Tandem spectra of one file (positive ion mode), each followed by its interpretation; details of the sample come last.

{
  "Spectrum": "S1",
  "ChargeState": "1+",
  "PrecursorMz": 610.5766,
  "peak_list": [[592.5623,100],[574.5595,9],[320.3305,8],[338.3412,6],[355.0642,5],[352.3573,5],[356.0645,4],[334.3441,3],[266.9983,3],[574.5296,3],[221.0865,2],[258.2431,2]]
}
Ion formula C38H76NO4+; adduct and structure open. Confidence 0.97. Eluted at 715 s.

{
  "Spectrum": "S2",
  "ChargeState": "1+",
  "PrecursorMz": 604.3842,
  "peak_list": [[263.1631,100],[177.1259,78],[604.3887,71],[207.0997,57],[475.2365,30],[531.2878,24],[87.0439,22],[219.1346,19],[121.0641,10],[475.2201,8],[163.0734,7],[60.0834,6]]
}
Main product ions: 475.2365 C26H35O8+, 263.1631 C16H23O3+, 177.1259 C12H17O+, 87.0439 C4H7O2+. Cc1cc(CCC(=O)OCCOCCOCCOC(=O)CCc2cc(C)c(O)c(C(C)(C)C)c2)cc(C(C)(C)C)c1O or a close isomer (C34H50O8, [M+NH4]+). Class: Benzene and substituted derivatives. Confidence 0.96. Eluted at 744 s.
Ranked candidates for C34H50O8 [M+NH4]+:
- Cc1cc(CCC(=O)OCCOCCOCCOC(=O)CCc2cc(C)c(O)c(C(C)(C)C)c2)cc(C(C)(C)C)c1O 0.40
- Cc1cc(O)c(C(C)(C)C)cc1CCC(=O)OCCOCCOCCOC(=O)CCc1cc(C(C)(C)C)c(O)cc1C 0.05
- not listed 0.55

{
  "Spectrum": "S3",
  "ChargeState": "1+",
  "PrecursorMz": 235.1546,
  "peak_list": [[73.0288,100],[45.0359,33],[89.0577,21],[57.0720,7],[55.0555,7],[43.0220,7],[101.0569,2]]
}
Assigned ions: 73.0288 C3H5O2+, 55.0555 C4H7+. Ion C11H23O5+, likely [M+H]+ of C11H22O5; structure open. Class: Carboxylic acids and derivatives. Confidence 0.99. Eluted at 789 s.
Ranked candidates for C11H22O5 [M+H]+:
- 2-[2-(2-butoxyethoxy)ethoxy]ethyl formate, CCCCOCCOCCOCCOC=O 0.20
- not listed 0.80

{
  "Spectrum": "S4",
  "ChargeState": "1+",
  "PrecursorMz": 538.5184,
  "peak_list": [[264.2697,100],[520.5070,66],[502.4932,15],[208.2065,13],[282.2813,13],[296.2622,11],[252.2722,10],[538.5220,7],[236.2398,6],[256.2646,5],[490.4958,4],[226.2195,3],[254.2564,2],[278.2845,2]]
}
Fragment formulas: 520.5070 C34H66NO2+, 282.2813 C18H36NO+, 264.2697 C18H34N+, 256.2646 C16H34NO+, 208.2065 C14H26N+. Cer 18:1;O2/16:0, C34H67NO3, [M+H]+; ceramide by its class-specific fragments. Eluted at 677 s.

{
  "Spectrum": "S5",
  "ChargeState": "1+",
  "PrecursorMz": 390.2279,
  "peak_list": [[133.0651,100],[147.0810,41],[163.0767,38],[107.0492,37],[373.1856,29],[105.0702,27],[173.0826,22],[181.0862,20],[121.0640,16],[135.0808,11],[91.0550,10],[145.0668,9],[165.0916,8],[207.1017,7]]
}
Assigned ions: 163.0767 C10H11O2+, 147.0810 C10H11O+, 133.0651 C9H9O+, 107.0492 C7H7O+. Ion formula C22H32NO5+; adduct and structure open. Confidence 0.99. Eluted at 775 s.

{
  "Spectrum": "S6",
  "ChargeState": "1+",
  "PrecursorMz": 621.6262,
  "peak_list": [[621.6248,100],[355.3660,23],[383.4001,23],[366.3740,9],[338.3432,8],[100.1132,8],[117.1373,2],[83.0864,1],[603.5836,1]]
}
Ion C40H81N2O2+, likely [M+H]+ of C40H80N2O2; structure open. Class: Fatty Acyls. Confidence 0.99. Eluted at 710 s.
Ranked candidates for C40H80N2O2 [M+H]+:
- CCCCCCCCCCCCCCCCCC(=O)NCCCCCCNC(=O)CCCCCCCCCCCCCCC (in silico) 0.19
- N-[(5R)-5-(hexadecanoylamino)hexyl]octadecanamide, CCCCCCCCCCCCCCCCCC(=O)NCCCCC(C)NC(=O)CCCCCCCCCCCCCCC 0.07
- N-[(2R)-6-(hexadecanoylamino)hexan-2-yl]octadecanamide, CCCCCCCCCCCCCCCCCC(=O)NC(C)CCCCNC(=O)CCCCCCCCCCCCCCC 0.04
- not listed 0.70

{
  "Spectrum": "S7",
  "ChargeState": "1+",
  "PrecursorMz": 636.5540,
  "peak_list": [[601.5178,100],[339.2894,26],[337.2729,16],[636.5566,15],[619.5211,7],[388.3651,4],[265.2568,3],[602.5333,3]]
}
Main product ions: 601.5178 C39H69O4+, 339.2894 C21H39O3+, 337.2729 C21H37O3+. Lipid: DG 18:1_18:2 (C39H70O5, [M+NH4]+). Eluted at 685 s.

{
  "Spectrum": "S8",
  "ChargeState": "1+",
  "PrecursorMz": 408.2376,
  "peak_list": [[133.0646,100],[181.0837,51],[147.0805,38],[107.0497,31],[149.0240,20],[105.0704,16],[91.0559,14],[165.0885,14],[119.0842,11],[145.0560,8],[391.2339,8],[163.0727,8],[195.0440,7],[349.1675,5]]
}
Main product ions: 149.0240 C8H5O3+, 147.0805 C10H11O+, 133.0646 C9H9O+, 119.0842 C9H11+, 107.0497 C7H7O+, 105.0704 C8H9+. Ion C22H34NO6+, likely [M+NH4]+ of C22H30O6; structure open. Confidence 0.98. Eluted at 667 s.

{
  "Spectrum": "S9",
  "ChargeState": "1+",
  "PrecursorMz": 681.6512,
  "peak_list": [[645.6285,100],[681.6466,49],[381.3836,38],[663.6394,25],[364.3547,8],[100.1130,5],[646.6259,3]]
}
Peaks explained: 663.6394 C42H83N2O3+, 645.6285 C42H81N2O2+, 381.3836 C24H49N2O+, 364.3547 C24H46NO+, 100.1130 C6H14N+. Ion C42H85N2O4+, likely [M+H]+ of C42H84N2O4; structure open. Class: Fatty Acyls. Confidence 0.98. Eluted at 666 s.
Ranked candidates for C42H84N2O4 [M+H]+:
- CCCCCCC(O)CCCCCCCCCCC(=O)NCCCCCCNC(=O)CCCCCCCCCCC(O)CCCCCC 0.30
- CCCCCCCCC(O)CCCCCCCCC(=O)NCCCCCCNC(=O)CCCCCCCCC(O)CCCCCCCC 0.05
- not listed 0.65

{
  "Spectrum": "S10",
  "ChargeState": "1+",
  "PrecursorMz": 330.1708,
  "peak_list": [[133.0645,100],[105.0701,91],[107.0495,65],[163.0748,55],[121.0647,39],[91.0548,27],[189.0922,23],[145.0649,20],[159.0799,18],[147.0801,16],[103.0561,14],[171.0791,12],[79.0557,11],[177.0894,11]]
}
Fragments: 133.0645 C9H9O+, 107.0495 C7H7O+. Level 3: C19H20O4 | [M+NH4]+ | 2,2`-{Methylenebis[(4,1-phenylene)oxymethylene]}bis(oxirane) or isomer | c1cc(OCC2CO2)ccc1Cc1ccc(OCC2CO2)cc1. Eluted at 775 s.

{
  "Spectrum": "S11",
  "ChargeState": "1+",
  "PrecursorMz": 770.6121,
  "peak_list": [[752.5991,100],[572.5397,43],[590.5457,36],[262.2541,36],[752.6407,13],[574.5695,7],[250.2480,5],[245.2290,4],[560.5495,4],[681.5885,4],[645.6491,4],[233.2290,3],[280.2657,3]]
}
Assigned ions: 752.5991 C44H82NO8+, 590.5457 C38H72NO3+, 572.5397 C38H70NO2+, 262.2541 C18H32N+. Ion C44H84NO9+, likely [M+H]+ of C44H83NO9; structure open. Confidence 0.95. Eluted at 690 s.

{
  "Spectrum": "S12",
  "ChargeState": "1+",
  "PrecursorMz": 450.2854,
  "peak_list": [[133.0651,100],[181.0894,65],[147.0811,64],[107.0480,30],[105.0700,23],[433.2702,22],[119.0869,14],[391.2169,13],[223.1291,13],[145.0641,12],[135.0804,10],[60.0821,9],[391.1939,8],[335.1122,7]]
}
Assigned ions: 147.0811 C10H11O+, 145.0641 C10H9O+, 133.0651 C9H9O+, 119.0869 C9H11+, 107.0480 C7H7O+, 105.0700 C8H9+. Ion formula C25H40NO6+; adduct and structure open. Class: Benzene and substituted derivatives. Confidence 0.99. Eluted at 775 s.

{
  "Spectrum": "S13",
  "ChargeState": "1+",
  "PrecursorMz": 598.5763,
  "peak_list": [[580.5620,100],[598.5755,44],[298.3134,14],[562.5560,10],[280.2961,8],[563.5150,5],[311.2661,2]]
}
Fragments: 580.5620 C37H74NO3+, 562.5560 C37H72NO2+, 298.3134 C19H40NO+. Ion formula C37H76NO4+; adduct and structure open. Class: Sphingolipids. Confidence 1.00. Eluted at 689 s.

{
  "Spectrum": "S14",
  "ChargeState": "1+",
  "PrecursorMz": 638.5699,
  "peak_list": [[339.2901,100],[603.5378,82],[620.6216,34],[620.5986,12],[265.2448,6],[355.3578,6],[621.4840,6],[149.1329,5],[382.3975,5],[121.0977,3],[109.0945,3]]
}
Assigned ions: 603.5378 C39H71O4+, 355.3578 C23H47O2+, 339.2901 C21H39O3+. Head-group and chain ions give diacylglycerol: DG 18:1_18:1, C39H72O5, [M+NH4]+. Eluted at 717 s.

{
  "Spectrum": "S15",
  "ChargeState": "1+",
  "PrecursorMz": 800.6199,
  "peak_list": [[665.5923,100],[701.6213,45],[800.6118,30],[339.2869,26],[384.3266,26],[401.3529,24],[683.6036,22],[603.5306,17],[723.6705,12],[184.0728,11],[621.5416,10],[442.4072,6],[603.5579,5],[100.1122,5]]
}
Fragments: 621.5416 C39H73O5+, 603.5306 C39H71O4+, 384.3266 C26H42NO+, 339.2869 C21H39O3+. The ion is best explained as C45H86NO10+. Eluted at 683 s.

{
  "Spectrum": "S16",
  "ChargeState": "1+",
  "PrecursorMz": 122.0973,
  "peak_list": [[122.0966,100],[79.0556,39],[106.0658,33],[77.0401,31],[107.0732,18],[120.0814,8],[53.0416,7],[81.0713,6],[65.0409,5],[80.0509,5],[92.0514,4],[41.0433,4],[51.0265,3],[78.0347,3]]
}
Fragments: 106.0658 C7H8N+, 79.0556 C6H7+. Ion C8H12N+, likely [M+H]+ of C8H11N; structure open. Class: Pyridines and derivatives. Confidence 0.99. Eluted at 775 s.
Ranked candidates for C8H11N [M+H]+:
- 2,4,6-Trimethylpyridine, Cc1cc(C)nc(C)c1 0.15
- 2,3,6-trimethylpyridine, Cc1ccc(C)c(C)n1 0.06
- 2,3,5-Trimethylpyridine, Cc1cnc(C)c(C)c1 0.04
- not listed 0.75

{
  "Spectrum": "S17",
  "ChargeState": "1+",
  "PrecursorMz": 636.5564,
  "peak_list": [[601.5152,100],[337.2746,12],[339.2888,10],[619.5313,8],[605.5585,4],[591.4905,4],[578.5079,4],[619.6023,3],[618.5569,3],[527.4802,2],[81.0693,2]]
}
Assigned ions: 619.5313 C39H71O5+, 601.5152 C39H69O4+, 339.2888 C21H39O3+, 337.2746 C21H37O3+. Ion C39H74NO5+, likely [M+NH4]+ of C39H70O5; structure open. Class: Glycerolipids. Confidence 0.97. Eluted at 684 s.

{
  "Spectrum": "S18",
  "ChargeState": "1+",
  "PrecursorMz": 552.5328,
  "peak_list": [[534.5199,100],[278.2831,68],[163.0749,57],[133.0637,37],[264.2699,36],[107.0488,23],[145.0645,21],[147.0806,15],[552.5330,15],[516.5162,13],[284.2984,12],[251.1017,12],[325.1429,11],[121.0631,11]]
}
Fragment formulas: 534.5199 C35H68NO2+, 278.2831 C19H36N+, 264.2699 C18H34N+, 147.0806 C10H11O+, 133.0637 C9H9O+, 107.0488 C7H7O+. ceramide; Cer 35:1;O2; C35H69NO3; [M+H]+. Eluted at 681 s.

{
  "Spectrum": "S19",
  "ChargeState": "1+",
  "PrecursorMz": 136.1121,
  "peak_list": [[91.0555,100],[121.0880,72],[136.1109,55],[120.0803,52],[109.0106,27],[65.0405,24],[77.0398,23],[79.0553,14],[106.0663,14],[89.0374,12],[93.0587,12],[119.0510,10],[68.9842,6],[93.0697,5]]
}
Ion formula C9H14N+; adduct and structure open. Confidence 1.00. Eluted at 668 s.

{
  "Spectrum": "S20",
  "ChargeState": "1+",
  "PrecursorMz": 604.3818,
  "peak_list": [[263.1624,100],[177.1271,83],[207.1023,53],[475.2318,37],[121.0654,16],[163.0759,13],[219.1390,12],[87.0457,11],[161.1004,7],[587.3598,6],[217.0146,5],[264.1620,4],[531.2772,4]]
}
Assigned ions: 263.1624 C16H23O3+, 177.1271 C12H17O+. Cc1cc(CCC(=O)OCCOCCOCCOC(=O)CCc2cc(C)c(O)c(C(C)(C)C)c2)cc(C(C)(C)C)c1O or a close isomer (C34H50O8, [M+NH4]+). Class: Benzene and substituted derivatives. Confidence 0.96. Eluted at 776 s.
Ranked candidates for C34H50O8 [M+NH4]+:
- Cc1cc(CCC(=O)OCCOCCOCCOC(=O)CCc2cc(C)c(O)c(C(C)(C)C)c2)cc(C(C)(C)C)c1O 0.40
- Cc1cc(O)c(C(C)(C)C)cc1CCC(=O)OCCOCCOCCOC(=O)CCc1cc(C(C)(C)C)c(O)cc1C 0.05
- not listed 0.55

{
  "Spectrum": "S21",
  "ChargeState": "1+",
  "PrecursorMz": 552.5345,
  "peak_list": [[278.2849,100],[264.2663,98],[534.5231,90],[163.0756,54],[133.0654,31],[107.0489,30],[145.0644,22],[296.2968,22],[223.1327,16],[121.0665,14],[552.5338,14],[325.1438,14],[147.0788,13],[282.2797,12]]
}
Main product ions: 278.2849 C19H36N+, 264.2663 C18H34N+. Fragments are those of a ceramide. Mass fits Cer 35:1;O2, C35H69NO3, as [M+H]+. Eluted at 688 s.

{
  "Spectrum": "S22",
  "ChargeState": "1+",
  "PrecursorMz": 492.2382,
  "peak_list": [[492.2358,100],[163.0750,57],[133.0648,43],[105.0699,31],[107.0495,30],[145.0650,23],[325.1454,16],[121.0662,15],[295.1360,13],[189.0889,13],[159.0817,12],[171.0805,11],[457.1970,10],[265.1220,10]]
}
Ion formula C29H34NO6+; adduct and structure open. Confidence 0.99. Eluted at 775 s.

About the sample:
Mass spectrometer: TripleTOF 5600
Study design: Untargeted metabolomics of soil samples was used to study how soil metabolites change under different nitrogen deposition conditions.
Method: positive mode, TripleTOF 5600
Run type: pooled QC
Data set: Nitrogen deposition soil samples
MassIVE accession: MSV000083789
